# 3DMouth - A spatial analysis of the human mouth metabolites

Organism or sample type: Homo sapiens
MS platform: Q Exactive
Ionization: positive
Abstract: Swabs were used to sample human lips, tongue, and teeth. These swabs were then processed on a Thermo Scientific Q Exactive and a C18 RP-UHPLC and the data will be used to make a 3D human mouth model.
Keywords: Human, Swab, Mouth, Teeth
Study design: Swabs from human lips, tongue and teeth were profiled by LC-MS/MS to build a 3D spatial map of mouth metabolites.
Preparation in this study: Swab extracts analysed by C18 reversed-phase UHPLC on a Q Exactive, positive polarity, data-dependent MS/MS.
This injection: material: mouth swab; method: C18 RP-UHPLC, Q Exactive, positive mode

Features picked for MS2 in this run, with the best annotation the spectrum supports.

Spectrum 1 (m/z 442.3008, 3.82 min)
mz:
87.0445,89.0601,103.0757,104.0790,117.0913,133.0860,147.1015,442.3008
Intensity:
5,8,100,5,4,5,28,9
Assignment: Likely formula C20H40O9 ([M+NH4]+, ion C20H44NO9+). Likely class: Organooxygen compounds.
Fragment ions: m/z 442.3008 C20H44NO9+ (precursor); m/z 147.1015 C7H15O3+; m/z 117.0913 C6H13O2+; m/z 103.0757 C5H11O2+; m/z 89.0601 C4H9O2+; m/z 87.0445 C4H7O2+
Ranked candidates for C20H40O9 [M+NH4]+: 0.44 C=CCOCCOCCOCCOCCOCCOCCOCCOCCOC; 0.04 COCCOCCOCCOCCOCCOCCOCCC(=O)OC(C)(C)C; 0.03 C=C(C)OCCOCCOCCOCCOCCOCCOCCOCCOC (in silico); 0.49 none of these

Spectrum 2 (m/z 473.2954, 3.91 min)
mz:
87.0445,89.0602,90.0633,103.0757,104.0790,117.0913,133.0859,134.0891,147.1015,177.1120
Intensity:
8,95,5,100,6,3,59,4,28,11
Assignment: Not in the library, but it fragments like undecaethylene glycol (OCCOCCOCCOCCOCCOCCOCCOCCOCCOCCOCCO) offset by -30.0106 = -CH2O. Formula C21H44O11, [M+H]+. The scaffold is a hypothesis.
Fragment ions: m/z 177.1120 C8H17O4+; m/z 147.1015 C7H15O3+; m/z 117.0913 C6H13O2+; m/z 103.0757 C5H11O2+; m/z 89.0602 C4H9O2+; m/z 87.0445 C4H7O2+

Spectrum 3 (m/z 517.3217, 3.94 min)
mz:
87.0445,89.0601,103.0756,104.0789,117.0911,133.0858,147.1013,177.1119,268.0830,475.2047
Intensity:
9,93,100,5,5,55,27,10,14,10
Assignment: Likely formula C23H48O12 ([M+H]+, ion C23H49O12+). Likely class: Organooxygen compounds.
Fragment ions: m/z 177.1119 C8H17O4+; m/z 147.1013 C7H15O3+; m/z 117.0911 C6H13O2+; m/z 103.0756 C5H11O2+; m/z 89.0601 C4H9O2+; m/z 87.0445 C4H7O2+
Ranked candidates for C23H48O12 [M+H]+: 0.30 COCCOCCOCCOCCOCCOCCOCCOCCOCCOCCOCCO; 0.70 none of these

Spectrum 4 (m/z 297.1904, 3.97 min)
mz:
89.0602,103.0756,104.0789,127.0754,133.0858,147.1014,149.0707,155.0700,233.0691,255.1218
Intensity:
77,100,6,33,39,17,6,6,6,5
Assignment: Likely formula C13H28O7 ([M+H]+, ion C13H29O7+).
Fragment ions: m/z 147.1014 C7H15O3+; m/z 127.0754 C7H11O2+; m/z 103.0756 C5H11O2+; m/z 89.0602 C4H9O2+
Ranked candidates for C13H28O7 [M+H]+: 0.44 hexaethylene glycol monomethyl ether, COCCOCCOCCOCCOCCOCCO; 0.56 none of these

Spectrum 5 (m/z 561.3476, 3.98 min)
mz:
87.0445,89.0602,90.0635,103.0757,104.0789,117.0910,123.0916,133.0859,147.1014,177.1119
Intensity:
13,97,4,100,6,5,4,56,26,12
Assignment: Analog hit: HO-PEG13-OH | OCCOCCOCCOCCOCCOCCOCCOCCOCCOCCOCCOCCOCCO | [M+H]+ | delta -30.0106 | -CH2O. So [M+H]+ of C25H52O13. The scaffold is a hypothesis.
Fragment ions: m/z 177.1119 C8H17O4+; m/z 147.1014 C7H15O3+; m/z 117.0910 C6H13O2+; m/z 103.0757 C5H11O2+; m/z 89.0602 C4H9O2+; m/z 87.0445 C4H7O2+
